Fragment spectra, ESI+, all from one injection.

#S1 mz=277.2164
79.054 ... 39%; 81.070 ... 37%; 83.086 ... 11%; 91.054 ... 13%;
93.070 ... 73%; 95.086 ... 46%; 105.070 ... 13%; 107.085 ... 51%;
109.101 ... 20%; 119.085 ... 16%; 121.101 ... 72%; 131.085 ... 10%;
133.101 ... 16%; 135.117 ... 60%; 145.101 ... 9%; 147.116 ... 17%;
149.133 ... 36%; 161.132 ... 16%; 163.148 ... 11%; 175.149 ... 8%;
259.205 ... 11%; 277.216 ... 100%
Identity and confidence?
Ion formula C18H29O2+; adduct and structure open. Confidence 1.00. RT 3.9 min.
Peak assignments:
  m/z 79.054 C6H7+
  m/z 81.070 C6H9+
  m/z 83.086 C6H11+
  m/z 91.054 C7H7+
  m/z 93.070 C7H9+
  m/z 95.086 C7H11+
  m/z 105.070 C8H9+
  m/z 107.085 C8H11+
  m/z 109.101 C8H13+
  m/z 119.085 C9H11+
  m/z 121.101 C9H13+
  m/z 131.085 C10H11+
  m/z 133.101 C10H13+
  m/z 135.117 C10H15+
  m/z 145.101 C11H13+
  m/z 147.116 C11H15+
  m/z 149.133 C11H17+
  m/z 161.132 C12H17+
  m/z 163.148 C12H19+
  m/z 175.149 C13H19+
  m/z 259.205 C18H27O+ (H2O lost)
  m/z 277.216 C18H29O2+ (precursor)

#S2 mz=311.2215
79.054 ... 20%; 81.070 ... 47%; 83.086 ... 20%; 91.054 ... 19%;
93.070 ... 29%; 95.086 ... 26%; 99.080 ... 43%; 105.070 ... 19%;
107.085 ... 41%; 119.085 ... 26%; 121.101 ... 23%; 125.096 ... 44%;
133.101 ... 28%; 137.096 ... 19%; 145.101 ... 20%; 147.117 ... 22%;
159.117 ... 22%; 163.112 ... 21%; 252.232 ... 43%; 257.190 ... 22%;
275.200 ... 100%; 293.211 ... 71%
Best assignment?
Ion formula C18H31O4+; adduct and structure open. Class: Fatty Acyls. Confidence 1.00. RT 3.8 min.
Peak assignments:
  m/z 79.054 C6H7+
  m/z 81.070 C6H9+
  m/z 83.086 C6H11+
  m/z 91.054 C7H7+
  m/z 93.070 C7H9+
  m/z 95.086 C7H11+
  m/z 99.080 C6H11O+
  m/z 105.070 C8H9+
  m/z 107.085 C8H11+
  m/z 119.085 C9H11+
  m/z 121.101 C9H13+
  m/z 125.096 C8H13O+
  m/z 133.101 C10H13+
  m/z 137.096 C9H13O+
  m/z 145.101 C11H13+
  m/z 147.117 C11H15+
  m/z 159.117 C12H15+
  m/z 163.112 C11H15O+
  m/z 257.190 C18H25O+ (3 H2O lost)
  m/z 275.200 C18H27O2+ (2 H2O lost)
  m/z 293.211 C18H29O3+ (H2O lost)

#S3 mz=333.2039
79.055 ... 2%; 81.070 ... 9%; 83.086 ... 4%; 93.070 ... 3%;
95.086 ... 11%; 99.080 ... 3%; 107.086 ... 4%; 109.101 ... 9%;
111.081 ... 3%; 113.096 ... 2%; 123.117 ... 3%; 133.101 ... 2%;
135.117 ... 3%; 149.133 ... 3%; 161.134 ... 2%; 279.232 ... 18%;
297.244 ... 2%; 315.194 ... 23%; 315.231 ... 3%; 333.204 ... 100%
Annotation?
Ion formula C18H30NaO4+; adduct and structure open. Another ion of the same compound would help confirm this. Confidence 0.95. RT 3.8 min.
Peak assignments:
  m/z 79.055 C6H7+
  m/z 81.070 C6H9+
  m/z 83.086 C6H11+
  m/z 93.070 C7H9+
  m/z 95.086 C7H11+
  m/z 99.080 C6H11O+
  m/z 107.086 C8H11+
  m/z 109.101 C8H13+
  m/z 111.081 C7H11O+
  m/z 113.096 C7H13O+
  m/z 123.117 C9H15+
  m/z 133.101 C10H13+
  m/z 135.117 C10H15+
  m/z 149.133 C11H17+
  m/z 315.194 C18H28NaO3+ (H2O lost)
  m/z 333.204 C18H30NaO4+ (precursor)

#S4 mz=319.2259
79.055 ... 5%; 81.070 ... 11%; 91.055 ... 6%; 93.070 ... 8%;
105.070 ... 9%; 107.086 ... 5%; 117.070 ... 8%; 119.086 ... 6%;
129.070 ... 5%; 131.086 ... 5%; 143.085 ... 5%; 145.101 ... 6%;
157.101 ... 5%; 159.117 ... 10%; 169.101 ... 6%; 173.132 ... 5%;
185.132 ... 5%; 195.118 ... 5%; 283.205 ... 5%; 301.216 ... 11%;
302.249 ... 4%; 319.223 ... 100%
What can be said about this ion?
Level 3: C20H32O4 | [M+H-H2O]+ | PGB1 or isomer | CCCCCC(O)C=CC1=C(CCCCCCC(=O)O)C(=O)CC1. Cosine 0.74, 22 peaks. RT 4.0 min.
Peak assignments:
  m/z 79.055 C6H7+
  m/z 81.070 C6H9+
  m/z 91.055 C7H7+
  m/z 93.070 C7H9+
  m/z 105.070 C8H9+
  m/z 107.086 C8H11+
  m/z 117.070 C9H9+
  m/z 119.086 C9H11+
  m/z 129.070 C10H9+
  m/z 131.086 C10H11+
  m/z 143.085 C11H11+
  m/z 145.101 C11H13+
  m/z 157.101 C12H13+
  m/z 159.117 C12H15+
  m/z 169.101 C13H13+
  m/z 185.132 C14H17+
  m/z 283.205 C20H27O+ (2 H2O lost)
  m/z 301.216 C20H29O2+ (H2O lost)
  m/z 319.223 C20H31O3+ (precursor)

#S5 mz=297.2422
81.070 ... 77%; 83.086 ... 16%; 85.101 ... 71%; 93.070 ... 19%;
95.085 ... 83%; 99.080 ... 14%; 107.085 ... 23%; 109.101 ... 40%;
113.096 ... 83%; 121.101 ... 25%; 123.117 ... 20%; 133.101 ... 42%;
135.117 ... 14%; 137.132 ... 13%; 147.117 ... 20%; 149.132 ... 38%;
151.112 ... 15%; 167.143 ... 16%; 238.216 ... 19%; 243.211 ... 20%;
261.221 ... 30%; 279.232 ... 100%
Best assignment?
Ion formula C18H33O3+; adduct and structure open. Confidence 1.00. RT 3.7 min.
Peak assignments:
  m/z 81.070 C6H9+
  m/z 83.086 C6H11+
  m/z 85.101 C6H13+
  m/z 93.070 C7H9+
  m/z 95.085 C7H11+
  m/z 99.080 C6H11O+
  m/z 107.085 C8H11+
  m/z 109.101 C8H13+
  m/z 113.096 C7H13O+
  m/z 121.101 C9H13+
  m/z 123.117 C9H15+
  m/z 133.101 C10H13+
  m/z 135.117 C10H15+
  m/z 137.132 C10H17+
  m/z 147.117 C11H15+
  m/z 149.132 C11H17+
  m/z 151.112 C10H15O+
  m/z 167.143 C11H19O+
  m/z 243.211 C18H27+ (3 H2O lost)
  m/z 261.221 C18H29O+ (2 H2O lost)
  m/z 279.232 C18H31O2+ (H2O lost)

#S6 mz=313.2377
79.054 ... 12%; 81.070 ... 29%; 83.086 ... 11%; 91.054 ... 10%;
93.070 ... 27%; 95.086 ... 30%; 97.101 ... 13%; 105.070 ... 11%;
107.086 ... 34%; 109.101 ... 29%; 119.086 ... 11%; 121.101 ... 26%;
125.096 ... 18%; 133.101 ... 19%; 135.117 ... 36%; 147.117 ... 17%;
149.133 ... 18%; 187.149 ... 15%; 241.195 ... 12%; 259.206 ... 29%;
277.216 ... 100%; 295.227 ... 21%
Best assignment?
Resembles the [M+H-H2O]+ spectrum of FA 18:2;O3 (m/z 311.2217); the precursor differs by +H2. Ion formula C18H33O4+. Most simply two more hydrogens (a reduced form), position undetermined. The link is tentative. RT 4.1 min.
Peak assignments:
  m/z 79.054 C6H7+
  m/z 81.070 C6H9+
  m/z 83.086 C6H11+
  m/z 91.054 C7H7+
  m/z 93.070 C7H9+
  m/z 95.086 C7H11+
  m/z 97.101 C7H13+
  m/z 105.070 C8H9+
  m/z 107.086 C8H11+
  m/z 109.101 C8H13+
  m/z 119.086 C9H11+
  m/z 121.101 C9H13+
  m/z 125.096 C8H13O+
  m/z 133.101 C10H13+
  m/z 135.117 C10H15+
  m/z 147.117 C11H15+
  m/z 149.133 C11H17+
  m/z 241.195 C18H25+ (H8O4 lost)
  m/z 259.206 C18H27O+ (3 H2O lost)
  m/z 277.216 C18H29O2+ (2 H2O lost)
  m/z 295.227 C18H31O3+ (H2O lost)

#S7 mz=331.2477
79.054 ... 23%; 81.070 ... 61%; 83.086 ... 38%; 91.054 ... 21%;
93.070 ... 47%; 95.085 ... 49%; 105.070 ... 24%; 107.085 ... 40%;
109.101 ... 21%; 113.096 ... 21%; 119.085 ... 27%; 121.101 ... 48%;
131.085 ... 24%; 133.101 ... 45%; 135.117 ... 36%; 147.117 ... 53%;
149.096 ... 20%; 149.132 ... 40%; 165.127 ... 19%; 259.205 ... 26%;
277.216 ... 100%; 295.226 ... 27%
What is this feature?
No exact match. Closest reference: 13,14-dihydro Prostaglandin F1-alpha, CCCCCC(O)CCC1C(O)CC(O)C1CCCCCCC(=O)O ([M+H]+ 359.2792), shifted by -28.0313 (-C2H4). Formula C18H34O5, [M+H]+. The scaffold is a hypothesis. RT 3.6 min.
Peak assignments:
  m/z 79.054 C6H7+
  m/z 81.070 C6H9+
  m/z 83.086 C6H11+
  m/z 91.054 C7H7+
  m/z 93.070 C7H9+
  m/z 95.085 C7H11+
  m/z 105.070 C8H9+
  m/z 107.085 C8H11+
  m/z 109.101 C8H13+
  m/z 119.085 C9H11+
  m/z 121.101 C9H13+
  m/z 131.085 C10H11+
  m/z 133.101 C10H13+
  m/z 135.117 C10H15+
  m/z 147.117 C11H15+
  m/z 149.132 C11H17+
  m/z 259.205 C18H27O+ (H8O4 lost)
  m/z 277.216 C18H29O2+ (3 H2O lost)
  m/z 295.226 C18H31O3+ (2 H2O lost)

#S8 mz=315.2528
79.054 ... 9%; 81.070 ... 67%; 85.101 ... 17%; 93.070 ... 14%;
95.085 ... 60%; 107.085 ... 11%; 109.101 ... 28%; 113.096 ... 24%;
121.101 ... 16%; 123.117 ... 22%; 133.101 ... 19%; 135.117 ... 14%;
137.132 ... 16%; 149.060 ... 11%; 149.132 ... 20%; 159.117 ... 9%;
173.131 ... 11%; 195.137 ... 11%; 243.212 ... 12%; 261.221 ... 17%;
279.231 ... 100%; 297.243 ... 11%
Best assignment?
Ion C18H35O4+, likely [M+H]+ of C18H34O4; structure open. Confidence 0.80. RT 3.8 min.
Peak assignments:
  m/z 79.054 C6H7+
  m/z 81.070 C6H9+
  m/z 85.101 C6H13+
  m/z 93.070 C7H9+
  m/z 95.085 C7H11+
  m/z 107.085 C8H11+
  m/z 109.101 C8H13+
  m/z 113.096 C7H13O+
  m/z 121.101 C9H13+
  m/z 123.117 C9H15+
  m/z 133.101 C10H13+
  m/z 135.117 C10H15+
  m/z 137.132 C10H17+
  m/z 149.132 C11H17+
  m/z 159.117 C12H15+
  m/z 173.131 C13H17+
  m/z 261.221 C18H29O+ (3 H2O lost)
  m/z 279.231 C18H31O2+ (2 H2O lost)
  m/z 297.243 C18H33O3+ (H2O lost)
Structure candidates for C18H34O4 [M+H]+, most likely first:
  18-hydroxy-(9,10)-epoxy-octadecanoate, O=C(O)CCCCCCCC1OC1CCCCCCCCO 0.10
  not listed 0.90

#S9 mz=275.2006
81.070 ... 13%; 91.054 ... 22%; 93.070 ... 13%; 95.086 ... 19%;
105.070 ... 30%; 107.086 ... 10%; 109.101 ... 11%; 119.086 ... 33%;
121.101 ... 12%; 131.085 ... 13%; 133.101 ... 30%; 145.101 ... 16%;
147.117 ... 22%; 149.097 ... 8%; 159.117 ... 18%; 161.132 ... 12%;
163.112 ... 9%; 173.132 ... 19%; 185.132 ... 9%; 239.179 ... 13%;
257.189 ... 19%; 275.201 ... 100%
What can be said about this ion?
Ion formula C18H27O2+; adduct and structure open. May be an in-source fragment. Confidence 1.00. RT 3.8 min.
Peak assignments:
  m/z 81.070 C6H9+
  m/z 91.054 C7H7+
  m/z 93.070 C7H9+
  m/z 95.086 C7H11+
  m/z 105.070 C8H9+
  m/z 107.086 C8H11+
  m/z 109.101 C8H13+
  m/z 119.086 C9H11+
  m/z 121.101 C9H13+
  m/z 131.085 C10H11+
  m/z 133.101 C10H13+
  m/z 145.101 C11H13+
  m/z 147.117 C11H15+
  m/z 149.097 C10H13O+
  m/z 159.117 C12H15+
  m/z 161.132 C12H17+
  m/z 163.112 C11H15O+
  m/z 173.132 C13H17+
  m/z 185.132 C14H17+ (C4H10O2 lost)
  m/z 239.179 C18H23+ (2 H2O lost)
  m/z 257.189 C18H25O+ (H2O lost)
  m/z 275.201 C18H27O2+ (precursor)

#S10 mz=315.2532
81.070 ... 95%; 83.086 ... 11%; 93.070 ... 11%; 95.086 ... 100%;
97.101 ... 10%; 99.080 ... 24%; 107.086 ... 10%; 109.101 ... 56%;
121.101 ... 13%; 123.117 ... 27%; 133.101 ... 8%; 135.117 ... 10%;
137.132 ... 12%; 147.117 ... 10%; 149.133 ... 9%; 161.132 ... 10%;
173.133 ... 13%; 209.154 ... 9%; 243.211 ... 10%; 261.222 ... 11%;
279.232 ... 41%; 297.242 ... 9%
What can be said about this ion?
Ion C18H35O4+, likely [M+H]+ of C18H34O4; structure open. Confidence 0.81. RT 4.1 min.
Peak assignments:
  m/z 81.070 C6H9+
  m/z 83.086 C6H11+
  m/z 93.070 C7H9+
  m/z 95.086 C7H11+
  m/z 97.101 C7H13+
  m/z 99.080 C6H11O+
  m/z 107.086 C8H11+
  m/z 109.101 C8H13+
  m/z 121.101 C9H13+
  m/z 123.117 C9H15+
  m/z 133.101 C10H13+
  m/z 135.117 C10H15+
  m/z 137.132 C10H17+
  m/z 147.117 C11H15+
  m/z 149.133 C11H17+
  m/z 161.132 C12H17+
  m/z 173.133 C13H17+
  m/z 243.211 C18H27+ (H8O4 lost)
  m/z 261.222 C18H29O+ (3 H2O lost)
  m/z 279.232 C18H31O2+ (2 H2O lost)
  m/z 297.242 C18H33O3+ (H2O lost)
Structure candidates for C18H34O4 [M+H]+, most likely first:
  18-hydroxy-(9,10)-epoxy-octadecanoate, O=C(O)CCCCCCCC1OC1CCCCCCCCO 0.10
  not listed 0.90

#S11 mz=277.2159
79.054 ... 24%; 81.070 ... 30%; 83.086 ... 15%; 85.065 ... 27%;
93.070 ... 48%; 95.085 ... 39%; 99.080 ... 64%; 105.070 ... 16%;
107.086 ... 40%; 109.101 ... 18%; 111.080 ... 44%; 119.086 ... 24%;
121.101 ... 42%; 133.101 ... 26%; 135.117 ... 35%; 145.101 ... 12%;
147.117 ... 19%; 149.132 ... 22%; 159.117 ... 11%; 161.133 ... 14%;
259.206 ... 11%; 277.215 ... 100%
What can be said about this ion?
Ion formula C18H29O2+; adduct and structure open. Confidence 1.00. RT 3.8 min.
Peak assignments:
  m/z 79.054 C6H7+
  m/z 81.070 C6H9+
  m/z 83.086 C6H11+
  m/z 85.065 C5H9O+
  m/z 93.070 C7H9+
  m/z 95.085 C7H11+
  m/z 99.080 C6H11O+
  m/z 105.070 C8H9+
  m/z 107.086 C8H11+
  m/z 109.101 C8H13+
  m/z 111.080 C7H11O+
  m/z 119.086 C9H11+
  m/z 121.101 C9H13+
  m/z 133.101 C10H13+
  m/z 135.117 C10H15+
  m/z 145.101 C11H13+
  m/z 147.117 C11H15+
  m/z 149.132 C11H17+
  m/z 159.117 C12H15+
  m/z 161.133 C12H17+
  m/z 259.206 C18H27O+ (H2O lost)
  m/z 277.215 C18H29O2+ (precursor)

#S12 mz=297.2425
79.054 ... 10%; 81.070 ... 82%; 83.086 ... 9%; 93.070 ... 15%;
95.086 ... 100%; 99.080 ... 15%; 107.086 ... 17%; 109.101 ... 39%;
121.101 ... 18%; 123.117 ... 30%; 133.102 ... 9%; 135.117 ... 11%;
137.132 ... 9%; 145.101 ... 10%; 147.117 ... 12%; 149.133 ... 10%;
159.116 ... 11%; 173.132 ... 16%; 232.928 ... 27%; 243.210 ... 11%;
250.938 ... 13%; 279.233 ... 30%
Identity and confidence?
Ion formula C18H33O3+; adduct and structure open. Confidence 1.00. RT 4.2 min.
Peak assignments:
  m/z 79.054 C6H7+
  m/z 81.070 C6H9+
  m/z 83.086 C6H11+
  m/z 93.070 C7H9+
  m/z 95.086 C7H11+
  m/z 99.080 C6H11O+
  m/z 107.086 C8H11+
  m/z 109.101 C8H13+
  m/z 121.101 C9H13+
  m/z 123.117 C9H15+
  m/z 133.102 C10H13+
  m/z 135.117 C10H15+
  m/z 137.132 C10H17+
  m/z 145.101 C11H13+
  m/z 147.117 C11H15+
  m/z 149.133 C11H17+
  m/z 159.116 C12H15+
  m/z 243.210 C18H27+ (3 H2O lost)
  m/z 279.233 C18H31O2+ (H2O lost)

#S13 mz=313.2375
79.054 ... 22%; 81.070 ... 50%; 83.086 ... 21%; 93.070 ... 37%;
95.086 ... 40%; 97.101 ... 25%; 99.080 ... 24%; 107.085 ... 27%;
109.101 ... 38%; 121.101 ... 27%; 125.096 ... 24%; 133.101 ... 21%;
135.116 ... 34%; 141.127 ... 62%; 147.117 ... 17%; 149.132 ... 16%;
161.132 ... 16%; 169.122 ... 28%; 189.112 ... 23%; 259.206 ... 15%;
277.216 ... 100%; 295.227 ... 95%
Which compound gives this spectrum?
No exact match. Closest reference: FA 18:2;O3 ([M+H-H2O]+ 311.2217), shifted by +2.0157 (+H2). That gives C18H33O4+. The formula is firmer than the structure. RT 3.9 min.
Peak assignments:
  m/z 79.054 C6H7+
  m/z 81.070 C6H9+
  m/z 83.086 C6H11+
  m/z 93.070 C7H9+
  m/z 95.086 C7H11+
  m/z 97.101 C7H13+
  m/z 99.080 C6H11O+
  m/z 107.085 C8H11+
  m/z 109.101 C8H13+
  m/z 121.101 C9H13+
  m/z 125.096 C8H13O+
  m/z 133.101 C10H13+
  m/z 135.116 C10H15+
  m/z 147.117 C11H15+
  m/z 149.132 C11H17+
  m/z 161.132 C12H17+
  m/z 259.206 C18H27O+ (3 H2O lost)
  m/z 277.216 C18H29O2+ (2 H2O lost)
  m/z 295.227 C18H31O3+ (H2O lost)

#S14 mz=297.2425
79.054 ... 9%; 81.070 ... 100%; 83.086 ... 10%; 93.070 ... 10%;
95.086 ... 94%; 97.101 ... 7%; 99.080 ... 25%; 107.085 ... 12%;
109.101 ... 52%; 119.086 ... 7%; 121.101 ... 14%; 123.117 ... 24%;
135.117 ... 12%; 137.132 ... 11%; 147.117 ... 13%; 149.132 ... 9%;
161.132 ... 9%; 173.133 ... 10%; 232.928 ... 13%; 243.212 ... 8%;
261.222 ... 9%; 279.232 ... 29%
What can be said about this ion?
Ion formula C18H33O3+; adduct and structure open. Confidence 1.00. RT 4.0 min.
Peak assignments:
  m/z 79.054 C6H7+
  m/z 81.070 C6H9+
  m/z 83.086 C6H11+
  m/z 93.070 C7H9+
  m/z 95.086 C7H11+
  m/z 97.101 C7H13+
  m/z 99.080 C6H11O+
  m/z 107.085 C8H11+
  m/z 109.101 C8H13+
  m/z 119.086 C9H11+
  m/z 121.101 C9H13+
  m/z 123.117 C9H15+
  m/z 135.117 C10H15+
  m/z 137.132 C10H17+
  m/z 147.117 C11H15+
  m/z 149.132 C11H17+
  m/z 161.132 C12H17+
  m/z 243.212 C18H27+ (3 H2O lost)
  m/z 261.222 C18H29O+ (2 H2O lost)
  m/z 279.232 C18H31O2+ (H2O lost)

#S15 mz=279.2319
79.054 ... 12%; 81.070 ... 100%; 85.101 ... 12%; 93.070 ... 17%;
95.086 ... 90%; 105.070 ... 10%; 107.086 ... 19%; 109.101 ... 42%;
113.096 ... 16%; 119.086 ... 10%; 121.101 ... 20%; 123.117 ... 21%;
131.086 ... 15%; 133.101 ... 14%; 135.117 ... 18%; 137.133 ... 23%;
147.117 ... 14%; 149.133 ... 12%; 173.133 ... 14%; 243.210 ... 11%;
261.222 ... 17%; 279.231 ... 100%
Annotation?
C18H30O2, [M+H]+: FA 18:3 or an isomer (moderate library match). RT 3.8 min.
Peak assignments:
  m/z 79.054 C6H7+
  m/z 81.070 C6H9+
  m/z 93.070 C7H9+
  m/z 95.086 C7H11+
  m/z 105.070 C8H9+
  m/z 107.086 C8H11+
  m/z 109.101 C8H13+
  m/z 119.086 C9H11+
  m/z 121.101 C9H13+
  m/z 123.117 C9H15+
  m/z 131.086 C10H11+
  m/z 133.101 C10H13+
  m/z 135.117 C10H15+
  m/z 137.133 C10H17+
  m/z 147.117 C11H15+
  m/z 149.133 C11H17+
  m/z 243.210 C18H27+ (2 H2O lost)
  m/z 261.222 C18H29O+ (H2O lost)
  m/z 279.231 C18H31O2+ (precursor)

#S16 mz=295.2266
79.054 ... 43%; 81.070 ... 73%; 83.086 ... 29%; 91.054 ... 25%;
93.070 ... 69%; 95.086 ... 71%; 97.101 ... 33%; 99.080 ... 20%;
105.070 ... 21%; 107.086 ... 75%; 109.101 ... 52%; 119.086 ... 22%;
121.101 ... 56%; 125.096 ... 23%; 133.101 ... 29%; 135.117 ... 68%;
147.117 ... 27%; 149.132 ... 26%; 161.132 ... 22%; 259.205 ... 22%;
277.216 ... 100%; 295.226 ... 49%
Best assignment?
Ion formula C18H31O3+; adduct and structure open. Confidence 1.00. RT 3.9 min.
Peak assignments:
  m/z 79.054 C6H7+
  m/z 81.070 C6H9+
  m/z 83.086 C6H11+
  m/z 91.054 C7H7+
  m/z 93.070 C7H9+
  m/z 95.086 C7H11+
  m/z 97.101 C7H13+
  m/z 99.080 C6H11O+
  m/z 105.070 C8H9+
  m/z 107.086 C8H11+
  m/z 109.101 C8H13+
  m/z 119.086 C9H11+
  m/z 121.101 C9H13+
  m/z 125.096 C8H13O+
  m/z 133.101 C10H13+
  m/z 135.117 C10H15+
  m/z 147.117 C11H15+
  m/z 149.132 C11H17+
  m/z 161.132 C12H17+
  m/z 259.205 C18H27O+ (2 H2O lost)
  m/z 277.216 C18H29O2+ (H2O lost)
  m/z 295.226 C18H31O3+ (precursor)

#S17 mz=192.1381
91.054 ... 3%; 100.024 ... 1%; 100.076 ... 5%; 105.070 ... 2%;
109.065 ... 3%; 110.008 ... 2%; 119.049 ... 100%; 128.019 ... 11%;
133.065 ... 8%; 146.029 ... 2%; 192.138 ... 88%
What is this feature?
Ion formula C12H18NO+; adduct and structure open. Confidence 1.00. RT 3.7 min.
Peak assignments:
  m/z 100.076 C5H10NO+ (C7H8 lost)
  m/z 119.049 C8H7O+ (C4H11N lost)
  m/z 133.065 C9H9O+ (C3H9N lost)
  m/z 192.138 C12H18NO+ (precursor)

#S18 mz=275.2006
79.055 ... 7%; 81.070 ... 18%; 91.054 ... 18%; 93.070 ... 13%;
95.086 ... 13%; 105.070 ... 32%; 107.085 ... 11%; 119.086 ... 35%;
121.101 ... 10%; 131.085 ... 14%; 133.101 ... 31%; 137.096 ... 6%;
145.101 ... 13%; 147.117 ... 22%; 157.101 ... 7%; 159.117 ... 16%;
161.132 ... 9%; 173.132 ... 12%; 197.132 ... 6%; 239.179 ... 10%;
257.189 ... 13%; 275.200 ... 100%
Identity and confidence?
Ion formula C18H27O2+; adduct and structure open. Class: Fatty Acyls. Confidence 1.00. RT 3.6 min.
Peak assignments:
  m/z 79.055 C6H7+
  m/z 81.070 C6H9+
  m/z 91.054 C7H7+
  m/z 93.070 C7H9+
  m/z 95.086 C7H11+
  m/z 105.070 C8H9+
  m/z 107.085 C8H11+
  m/z 119.086 C9H11+
  m/z 121.101 C9H13+
  m/z 131.085 C10H11+
  m/z 133.101 C10H13+
  m/z 137.096 C9H13O+
  m/z 145.101 C11H13+
  m/z 147.117 C11H15+
  m/z 157.101 C12H13+
  m/z 159.117 C12H15+
  m/z 161.132 C12H17+
  m/z 173.132 C13H17+
  m/z 197.132 C15H17+ (C3H10O2 lost)
  m/z 239.179 C18H23+ (2 H2O lost)
  m/z 257.189 C18H25O+ (H2O lost)
  m/z 275.200 C18H27O2+ (precursor)

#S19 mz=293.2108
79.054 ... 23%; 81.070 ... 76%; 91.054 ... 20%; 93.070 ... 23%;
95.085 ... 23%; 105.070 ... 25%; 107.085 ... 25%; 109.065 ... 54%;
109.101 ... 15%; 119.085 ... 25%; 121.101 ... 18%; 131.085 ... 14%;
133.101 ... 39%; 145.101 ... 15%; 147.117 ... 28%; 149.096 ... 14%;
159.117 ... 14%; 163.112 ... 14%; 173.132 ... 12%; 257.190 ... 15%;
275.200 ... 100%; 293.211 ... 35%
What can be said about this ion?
Ion formula C18H29O3+; adduct and structure open. Confidence 1.00. RT 3.6 min.
Peak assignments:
  m/z 79.054 C6H7+
  m/z 81.070 C6H9+
  m/z 91.054 C7H7+
  m/z 93.070 C7H9+
  m/z 95.085 C7H11+
  m/z 105.070 C8H9+
  m/z 107.085 C8H11+
  m/z 109.065 C7H9O+
  m/z 109.101 C8H13+
  m/z 119.085 C9H11+
  m/z 121.101 C9H13+
  m/z 131.085 C10H11+
  m/z 133.101 C10H13+
  m/z 145.101 C11H13+
  m/z 147.117 C11H15+
  m/z 149.096 C10H13O+
  m/z 159.117 C12H15+
  m/z 163.112 C11H15O+
  m/z 173.132 C13H17+
  m/z 257.190 C18H25O+ (2 H2O lost)
  m/z 275.200 C18H27O2+ (H2O lost)
  m/z 293.211 C18H29O3+ (precursor)

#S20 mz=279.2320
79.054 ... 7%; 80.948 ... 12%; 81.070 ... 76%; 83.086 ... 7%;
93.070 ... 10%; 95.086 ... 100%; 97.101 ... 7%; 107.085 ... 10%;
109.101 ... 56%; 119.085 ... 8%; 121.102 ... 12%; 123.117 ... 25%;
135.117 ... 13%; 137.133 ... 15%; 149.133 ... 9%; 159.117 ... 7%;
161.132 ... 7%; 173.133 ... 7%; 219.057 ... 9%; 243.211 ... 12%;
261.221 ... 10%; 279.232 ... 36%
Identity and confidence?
[M+H]+ of FA 18:3, C18H30O2; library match, given at the level the spectrum supports. Possibly an in-source product of S14. RT 4.0 min.
Peak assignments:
  m/z 79.054 C6H7+
  m/z 81.070 C6H9+
  m/z 83.086 C6H11+
  m/z 93.070 C7H9+
  m/z 95.086 C7H11+
  m/z 97.101 C7H13+
  m/z 107.085 C8H11+
  m/z 109.101 C8H13+
  m/z 119.085 C9H11+
  m/z 121.102 C9H13+
  m/z 123.117 C9H15+
  m/z 135.117 C10H15+
  m/z 137.133 C10H17+
  m/z 149.133 C11H17+
  m/z 161.132 C12H17+
  m/z 243.211 C18H27+ (2 H2O lost)
  m/z 261.221 C18H29O+ (H2O lost)
  m/z 279.232 C18H31O2+ (precursor)

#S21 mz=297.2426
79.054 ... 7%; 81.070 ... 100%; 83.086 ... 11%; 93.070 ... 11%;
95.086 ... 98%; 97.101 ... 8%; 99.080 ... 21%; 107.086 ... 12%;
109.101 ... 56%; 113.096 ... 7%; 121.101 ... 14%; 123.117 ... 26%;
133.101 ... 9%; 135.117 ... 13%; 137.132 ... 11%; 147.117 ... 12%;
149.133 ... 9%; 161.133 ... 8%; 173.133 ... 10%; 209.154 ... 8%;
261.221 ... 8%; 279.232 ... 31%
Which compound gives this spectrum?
Ion formula C18H33O3+; adduct and structure open. Confidence 1.00. RT 4.1 min.
Peak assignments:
  m/z 79.054 C6H7+
  m/z 81.070 C6H9+
  m/z 83.086 C6H11+
  m/z 93.070 C7H9+
  m/z 95.086 C7H11+
  m/z 97.101 C7H13+
  m/z 99.080 C6H11O+
  m/z 107.086 C8H11+
  m/z 109.101 C8H13+
  m/z 113.096 C7H13O+
  m/z 121.101 C9H13+
  m/z 123.117 C9H15+
  m/z 133.101 C10H13+
  m/z 135.117 C10H15+
  m/z 137.132 C10H17+
  m/z 147.117 C11H15+
  m/z 149.133 C11H17+
  m/z 161.133 C12H17+
  m/z 209.154 C13H21O2+ (C5H12O lost)
  m/z 261.221 C18H29O+ (2 H2O lost)
  m/z 279.232 C18H31O2+ (H2O lost)

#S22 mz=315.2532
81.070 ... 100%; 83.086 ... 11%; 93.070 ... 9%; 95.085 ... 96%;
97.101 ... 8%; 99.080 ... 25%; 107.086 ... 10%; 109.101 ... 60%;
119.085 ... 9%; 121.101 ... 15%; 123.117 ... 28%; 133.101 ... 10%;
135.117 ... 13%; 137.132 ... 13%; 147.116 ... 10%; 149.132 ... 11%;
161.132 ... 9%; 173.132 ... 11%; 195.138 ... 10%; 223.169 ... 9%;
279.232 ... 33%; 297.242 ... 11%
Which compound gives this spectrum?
Ion C18H35O4+, likely [M+H]+ of C18H34O4; structure open. Confidence 0.81. RT 4.0 min.
Peak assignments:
  m/z 81.070 C6H9+
  m/z 83.086 C6H11+
  m/z 93.070 C7H9+
  m/z 95.085 C7H11+
  m/z 97.101 C7H13+
  m/z 99.080 C6H11O+
  m/z 107.086 C8H11+
  m/z 109.101 C8H13+
  m/z 119.085 C9H11+
  m/z 121.101 C9H13+
  m/z 123.117 C9H15+
  m/z 133.101 C10H13+
  m/z 135.117 C10H15+
  m/z 137.132 C10H17+
  m/z 147.116 C11H15+
  m/z 149.132 C11H17+
  m/z 161.132 C12H17+
  m/z 173.132 C13H17+
  m/z 279.232 C18H31O2+ (2 H2O lost)
  m/z 297.242 C18H33O3+ (H2O lost)
Structure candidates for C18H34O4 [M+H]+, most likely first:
  18-hydroxy-(9,10)-epoxy-octadecanoate, O=C(O)CCCCCCCC1OC1CCCCCCCCO 0.10
  not listed 0.90

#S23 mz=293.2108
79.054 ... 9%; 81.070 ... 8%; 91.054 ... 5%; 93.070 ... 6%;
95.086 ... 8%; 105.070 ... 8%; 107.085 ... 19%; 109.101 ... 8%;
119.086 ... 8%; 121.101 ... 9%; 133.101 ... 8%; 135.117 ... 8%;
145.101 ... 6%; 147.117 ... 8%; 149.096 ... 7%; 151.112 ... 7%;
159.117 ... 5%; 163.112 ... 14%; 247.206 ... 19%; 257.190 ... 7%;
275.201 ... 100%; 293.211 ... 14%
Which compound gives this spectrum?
Ion formula C18H29O3+; adduct and structure open. Confidence 0.99. RT 3.8 min.
Peak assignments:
  m/z 79.054 C6H7+
  m/z 81.070 C6H9+
  m/z 91.054 C7H7+
  m/z 93.070 C7H9+
  m/z 95.086 C7H11+
  m/z 105.070 C8H9+
  m/z 107.085 C8H11+
  m/z 109.101 C8H13+
  m/z 119.086 C9H11+
  m/z 121.101 C9H13+
  m/z 133.101 C10H13+
  m/z 135.117 C10H15+
  m/z 145.101 C11H13+
  m/z 147.117 C11H15+
  m/z 149.096 C10H13O+
  m/z 151.112 C10H15O+
  m/z 159.117 C12H15+
  m/z 163.112 C11H15O+
  m/z 247.206 C17H27O+ (CH2O2 lost)
  m/z 257.190 C18H25O+ (2 H2O lost)
  m/z 275.201 C18H27O2+ (H2O lost)
  m/z 293.211 C18H29O3+ (precursor)

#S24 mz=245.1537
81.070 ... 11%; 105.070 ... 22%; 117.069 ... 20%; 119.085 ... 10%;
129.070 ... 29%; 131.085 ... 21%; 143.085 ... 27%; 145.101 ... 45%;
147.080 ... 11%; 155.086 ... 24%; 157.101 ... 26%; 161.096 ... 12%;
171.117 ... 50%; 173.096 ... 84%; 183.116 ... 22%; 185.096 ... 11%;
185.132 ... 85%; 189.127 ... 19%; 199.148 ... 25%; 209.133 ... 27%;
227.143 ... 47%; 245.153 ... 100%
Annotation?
Ion formula C16H21O2+; adduct and structure open. Confidence 1.00. RT 3.5 min.
Peak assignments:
  m/z 81.070 C6H9+
  m/z 105.070 C8H9+
  m/z 117.069 C9H9+
  m/z 119.085 C9H11+
  m/z 129.070 C10H9+
  m/z 131.085 C10H11+
  m/z 143.085 C11H11+
  m/z 145.101 C11H13+
  m/z 147.080 C10H11O+ (C6H10O lost)
  m/z 155.086 C12H11+ (C4H10O2 lost)
  m/z 157.101 C12H13+ (C4H8O2 lost)
  m/z 161.096 C11H13O+ (C5H8O lost)
  m/z 171.117 C13H15+ (C3H6O2 lost)
  m/z 173.096 C12H13O+ (C4H8O lost)
  m/z 183.116 C14H15+ (C2H6O2 lost)
  m/z 185.096 C13H13O+ (C3H8O lost)
  m/z 185.132 C14H17+ (C2H4O2 lost)
  m/z 189.127 C13H17O+ (C3H4O lost)
  m/z 199.148 C15H19+ (CH2O2 lost)
  m/z 209.133 C16H17+ (2 H2O lost)
  m/z 227.143 C16H19O+ (H2O lost)
  m/z 245.153 C16H21O2+ (precursor)

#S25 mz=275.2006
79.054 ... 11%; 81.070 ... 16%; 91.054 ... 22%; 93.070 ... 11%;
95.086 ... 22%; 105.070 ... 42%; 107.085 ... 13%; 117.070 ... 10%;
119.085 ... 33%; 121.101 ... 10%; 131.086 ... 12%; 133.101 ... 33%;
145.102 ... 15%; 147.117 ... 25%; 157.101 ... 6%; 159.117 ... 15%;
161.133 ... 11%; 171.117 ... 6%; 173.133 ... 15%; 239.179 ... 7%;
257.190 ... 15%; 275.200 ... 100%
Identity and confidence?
Ion formula C18H27O2+; adduct and structure open. May be an in-source fragment. Confidence 1.00. RT 3.7 min.
Peak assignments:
  m/z 79.054 C6H7+
  m/z 81.070 C6H9+
  m/z 91.054 C7H7+
  m/z 93.070 C7H9+
  m/z 95.086 C7H11+
  m/z 105.070 C8H9+
  m/z 107.085 C8H11+
  m/z 117.070 C9H9+
  m/z 119.085 C9H11+
  m/z 121.101 C9H13+
  m/z 131.086 C10H11+
  m/z 133.101 C10H13+
  m/z 145.102 C11H13+
  m/z 147.117 C11H15+
  m/z 157.101 C12H13+
  m/z 159.117 C12H15+
  m/z 161.133 C12H17+
  m/z 171.117 C13H15+
  m/z 173.133 C13H17+
  m/z 239.179 C18H23+ (2 H2O lost)
  m/z 257.190 C18H25O+ (H2O lost)
  m/z 275.200 C18H27O2+ (precursor)

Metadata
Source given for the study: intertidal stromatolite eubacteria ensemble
Instrument: Q Exactive
Preparation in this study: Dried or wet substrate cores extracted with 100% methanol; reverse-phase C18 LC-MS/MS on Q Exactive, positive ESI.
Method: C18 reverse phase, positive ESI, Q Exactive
Core depth: bottom
Material: stromatolite substrate core
Setting: Middle of pool
Time: day 2
Extract: methanol (100%)
Dataset: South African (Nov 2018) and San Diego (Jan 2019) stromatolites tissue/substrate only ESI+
